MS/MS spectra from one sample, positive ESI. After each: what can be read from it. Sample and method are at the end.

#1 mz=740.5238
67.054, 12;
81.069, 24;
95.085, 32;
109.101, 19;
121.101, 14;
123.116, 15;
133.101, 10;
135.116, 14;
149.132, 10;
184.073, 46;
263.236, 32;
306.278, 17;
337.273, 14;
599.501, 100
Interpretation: The ion is C41H75NO8P+. Class: Glycerophospholipids. Observed at 584 s.
Annotated peaks: 67.054: C5H7+ | 81.069: C6H9+ | 95.085: C7H11+ | 109.101: C8H13+ | 121.101: C9H13+ | 123.116: C9H15+ | 133.101: C10H13+ | 135.116: C10H15+ | 149.132: C11H17+ | 184.073: C5H15NO4P+ | 263.236: C18H31O+ | 306.278: C20H36NO+ | 337.273: C21H37O3+ | 599.501: C39H67O4+

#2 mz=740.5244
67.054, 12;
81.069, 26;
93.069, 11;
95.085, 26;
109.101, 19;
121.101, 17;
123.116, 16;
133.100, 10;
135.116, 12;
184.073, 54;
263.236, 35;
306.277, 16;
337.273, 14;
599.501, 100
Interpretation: The ion is C41H75NO8P+. Class: Glycerophospholipids. Observed at 584 s.
Annotated peaks: 67.054: C5H7+ | 81.069: C6H9+ | 93.069: C7H9+ | 95.085: C7H11+ | 109.101: C8H13+ | 121.101: C9H13+ | 123.116: C9H15+ | 133.100: C10H13+ | 135.116: C10H15+ | 184.073: C5H15NO4P+ | 263.236: C18H31O+ | 306.277: C20H36NO+ | 337.273: C21H37O3+ | 599.501: C39H67O4+

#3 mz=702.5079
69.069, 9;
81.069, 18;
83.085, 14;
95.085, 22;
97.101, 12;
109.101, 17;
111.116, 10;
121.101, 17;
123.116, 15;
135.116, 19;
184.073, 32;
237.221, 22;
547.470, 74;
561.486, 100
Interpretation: The ion is C38H73NO8P+. Class: Glycerophospholipids. Observed at 590 s.
Annotated peaks: 69.069: C5H9+ | 81.069: C6H9+ | 83.085: C6H11+ | 95.085: C7H11+ | 97.101: C7H13+ | 109.101: C8H13+ | 111.116: C8H15+ | 121.101: C9H13+ | 123.116: C9H15+ | 135.116: C10H15+ | 184.073: C5H15NO4P+ | 237.221: C16H29O+ | 547.470: C35H63O4+ | 561.486: C36H65O4+

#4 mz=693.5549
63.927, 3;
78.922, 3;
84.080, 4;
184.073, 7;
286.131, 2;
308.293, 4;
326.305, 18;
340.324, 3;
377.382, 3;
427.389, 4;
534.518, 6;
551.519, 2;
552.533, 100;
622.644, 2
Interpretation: The ion is C37H78N2O7P+. Class: Organic phosphoric acids and derivatives. Observed at 595 s.
Annotated peaks: 84.080: C5H10N+ | 184.073: C5H15NO4P+ | 326.305: C20H40NO2+ | 427.389: C25H51N2O3+ | 552.533: C35H70NO3+

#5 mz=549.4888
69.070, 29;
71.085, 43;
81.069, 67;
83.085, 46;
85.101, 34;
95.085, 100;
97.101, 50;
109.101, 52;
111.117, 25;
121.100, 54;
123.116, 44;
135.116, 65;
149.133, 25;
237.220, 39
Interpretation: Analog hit: DG 34:1 | [M+H-H2O]+ | delta -28.0313 | -C2H4. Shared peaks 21, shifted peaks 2. That gives C35H65O4+. The formula is firmer than the structure. Observed at 595 s.
Annotated peaks: 69.070: C5H9+ | 71.085: C5H11+ | 81.069: C6H9+ | 83.085: C6H11+ | 85.101: C6H13+ | 95.085: C7H11+ | 97.101: C7H13+ | 109.101: C8H13+ | 111.117: C8H15+ | 121.100: C9H13+ | 123.116: C9H15+ | 135.116: C10H15+ | 149.133: C11H17+ | 237.220: C16H29O+

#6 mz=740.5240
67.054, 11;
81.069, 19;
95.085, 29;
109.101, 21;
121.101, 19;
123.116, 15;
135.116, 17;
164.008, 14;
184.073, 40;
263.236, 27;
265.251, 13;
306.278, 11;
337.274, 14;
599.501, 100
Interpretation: The ion is C41H75NO8P+. Class: Glycerophospholipids. Observed at 596 s.
Annotated peaks: 67.054: C5H7+ | 81.069: C6H9+ | 95.085: C7H11+ | 109.101: C8H13+ | 121.101: C9H13+ | 123.116: C9H15+ | 135.116: C10H15+ | 184.073: C5H15NO4P+ | 263.236: C18H31O+ | 265.251: C18H33O+ | 306.278: C20H36NO+ | 599.501: C39H67O4+

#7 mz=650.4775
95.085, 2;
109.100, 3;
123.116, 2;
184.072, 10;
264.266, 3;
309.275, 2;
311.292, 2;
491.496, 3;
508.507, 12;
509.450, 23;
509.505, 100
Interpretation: The ion is C34H69NO8P+. Class: Glycerophospholipids. Observed at 603 s.
Annotated peaks: 184.072: C5H15NO4P+ | 508.507: C33H66NO2+

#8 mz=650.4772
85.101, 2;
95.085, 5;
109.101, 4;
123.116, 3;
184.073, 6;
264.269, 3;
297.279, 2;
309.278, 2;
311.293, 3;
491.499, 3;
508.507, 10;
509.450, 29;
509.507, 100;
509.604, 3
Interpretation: The ion is C34H69NO8P+. Class: Glycerophospholipids. Observed at 614 s.
Annotated peaks: 95.085: C7H11+ | 184.073: C5H15NO4P+ | 508.507: C33H66NO2+

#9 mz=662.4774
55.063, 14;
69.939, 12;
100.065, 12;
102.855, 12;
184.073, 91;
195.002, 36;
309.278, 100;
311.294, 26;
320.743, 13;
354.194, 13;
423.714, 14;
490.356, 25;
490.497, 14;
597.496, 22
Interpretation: Lipid: PC 27:1 (C35H68NO8P, [M+H]+). Observed at 616 s.
Annotated peaks: 184.073: C5H15NO4P+ | 309.278: C20H37O2+ | 311.294: C20H39O2+ | 354.194: C19H31O4P+• | 490.497: C33H64NO+

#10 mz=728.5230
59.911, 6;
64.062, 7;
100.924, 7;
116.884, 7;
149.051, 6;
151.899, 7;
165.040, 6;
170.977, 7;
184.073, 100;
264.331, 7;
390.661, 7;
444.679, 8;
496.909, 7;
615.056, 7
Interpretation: Fragments are those of a phosphatidylcholine. Mass fits PC 32:3, C40H74NO8P, as [M+H]+. Observed at 626 s.
Annotated peaks: 184.073: C5H15NO4P+

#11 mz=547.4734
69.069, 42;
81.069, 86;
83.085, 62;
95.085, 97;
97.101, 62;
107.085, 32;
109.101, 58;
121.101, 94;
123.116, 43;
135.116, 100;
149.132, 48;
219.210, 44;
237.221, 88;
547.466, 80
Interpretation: No confident match or formula. Observed at 638 s.

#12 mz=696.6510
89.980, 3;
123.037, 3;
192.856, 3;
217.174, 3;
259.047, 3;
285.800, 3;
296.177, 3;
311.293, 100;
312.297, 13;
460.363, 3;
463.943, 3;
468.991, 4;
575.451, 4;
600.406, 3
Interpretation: The ion is C43H86NO5+. Observed at 647 s.
Structure candidates for C43H86NO5 [M]+, most likely first: 2-hydroxyethyl-methyl-bis(2-octadecanoyloxyethyl)azanium, CCCCCCCCCCCCCCCCCC(=O)OCC[N+](C)(CCO)CCOC(=O)CCCCCCCCCCCCCCCCC 0.13 | other 0.87
Annotated peaks: 311.293: C20H39O2+

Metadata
MS platform: LTQ Orbitrap Elite
Sample metadata: run type: pooled QC
Study: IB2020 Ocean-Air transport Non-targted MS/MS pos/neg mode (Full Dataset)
